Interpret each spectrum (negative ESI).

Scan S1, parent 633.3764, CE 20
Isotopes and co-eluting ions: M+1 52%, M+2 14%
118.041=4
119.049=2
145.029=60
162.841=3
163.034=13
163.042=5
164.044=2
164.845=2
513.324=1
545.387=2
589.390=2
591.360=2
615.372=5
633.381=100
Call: Ion C39H53O7-, likely [M-H]- of C39H54O7; structure open. RT 1.5 min.
Candidates for C39H54O7 [M-H]-, with the chance of each: 3-O-trans-p-coumaroyltormentic acid, CC1CCC2(C(=O)O)CCC3(C)C(=CCC4C5(C)CC(O)C(OC(=O)C=Cc6ccc(O)cc6)C(C)(C)C5CCC43C)C2C1(C)O, p=0.26; 3-trans-p-Coumaroylrotundic acid, CC1CCC2(C(=O)O)CCC3(C)C(=CCC4C5(C)CCC(OC(=O)C=Cc6ccc(O)cc6)C(C)(CO)C5CCC43C)C2C1(C)O, p=0.04; CC12C=C3CC(=O)C4C(C)(COC(=O)C=Cc5ccc(O)cc5)C(O)CCC4(C)C3CCC1C1(C)CCC(O)C(C)(CO)C1CC2, p=0.03; 3-O-Coumaroylarjunolic acid, CC1(C)CCC2(C(=O)O)CCC3(C)C(=CCC4C5(C)CC(O)C(OC(=O)C=Cc6ccc(O)cc6)C(C)(CO)C5CCC43C)C2C1, p=0.03; something else, p=0.64
Peak assignments: 145.029 C9H5O2-; 589.390 C38H53O5- loss of CO2; 615.372 C39H51O6- loss of H2O; 633.381 precursor

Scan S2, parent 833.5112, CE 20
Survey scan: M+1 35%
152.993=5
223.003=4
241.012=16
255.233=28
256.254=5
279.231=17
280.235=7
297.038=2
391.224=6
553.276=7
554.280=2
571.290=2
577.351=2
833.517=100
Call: Composition C43H78O13P-; not identified further. Class: Glycerophospholipids. RT 3.7 min.
Peak assignments: 255.233 C16H31O2-; 279.231 C18H31O2-; 391.224 C19H36O6P-; 553.276 C25H46O11P-; 571.290 C25H48O12P-; 577.351 C29H54O9P-; 833.517 precursor

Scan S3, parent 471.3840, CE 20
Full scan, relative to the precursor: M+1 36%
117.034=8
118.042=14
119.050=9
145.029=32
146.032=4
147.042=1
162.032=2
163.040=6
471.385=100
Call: Composition C31H51O3-; not identified further. Class: Cinnamic acids and derivatives. RT 4.9 min.
Peak assignments: 117.034 C8H5O-; 119.050 C8H7O-; 145.029 C9H5O2-; 163.040 C9H7O3-; 471.385 precursor

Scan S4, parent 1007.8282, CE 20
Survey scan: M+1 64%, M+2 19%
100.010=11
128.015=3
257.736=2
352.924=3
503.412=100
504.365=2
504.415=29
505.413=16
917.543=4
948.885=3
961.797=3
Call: Composition C64H111O8-; not identified further. Class: Organooxygen compounds. This ion alone may not settle the call. RT 5.1 min.
Peak assignments: 503.412 C32H55O4-

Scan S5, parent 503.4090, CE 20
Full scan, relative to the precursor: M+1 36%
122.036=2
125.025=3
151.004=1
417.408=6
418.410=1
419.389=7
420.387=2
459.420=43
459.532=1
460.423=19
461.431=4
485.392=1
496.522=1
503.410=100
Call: Ion C32H55O4-, likely [M-H]- of C32H56O4; structure open. Class: Organooxygen compounds. RT 5.1 min.
Candidates for C32H56O4 [M-H]-, with the chance of each: 1-(2,4,6-trihydroxyphenyl)hexacosan-1-one, CCCCCCCCCCCCCCCCCCCCCCCCCC(=O)c1c(O)cc(O)cc1O, p=0.46; something else, p=0.54
Peak assignments: 125.025 C6H5O3-; 417.408 C29H53O- loss of C3H2O3; 419.389 C28H51O2- loss of C4H4O2; 459.420 C31H55O2- loss of CO2; 503.410 precursor

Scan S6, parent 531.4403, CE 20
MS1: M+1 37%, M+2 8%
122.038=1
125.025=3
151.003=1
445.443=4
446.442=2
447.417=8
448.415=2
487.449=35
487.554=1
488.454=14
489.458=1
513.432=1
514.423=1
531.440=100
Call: Ion C34H59O4-, likely [M-H]- of C34H60O4; structure open. Class: Organooxygen compounds. RT 5.6 min.
Candidates for C34H60O4 [M-H]-, with the chance of each: CCCCCCCCCCCCCCCCCCCCCCCCCCCC(=O)c1c(O)cc(O)cc1O (in silico), p=0.11; something else, p=0.89
Peak assignments: 125.025 C6H5O3-; 445.443 C31H57O- loss of C3H2O3; 447.417 C30H55O2- loss of C4H4O2; 487.449 C33H59O2- loss of CO2; 531.440 precursor

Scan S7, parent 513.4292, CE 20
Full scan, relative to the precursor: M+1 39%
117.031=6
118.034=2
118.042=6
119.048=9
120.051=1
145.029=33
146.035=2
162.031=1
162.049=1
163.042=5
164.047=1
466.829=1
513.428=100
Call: Composition C34H57O3-; not identified further. This ion alone may not settle the call. RT 5.7 min.
Peak assignments: 145.029 C9H5O2-; 513.428 precursor

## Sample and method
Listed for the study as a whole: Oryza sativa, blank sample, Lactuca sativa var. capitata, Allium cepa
Acquired on: Waters Xevo G2 Q-Tof
Run details: organism: Fragaria x ananassa; tissue: calyx
Dataset: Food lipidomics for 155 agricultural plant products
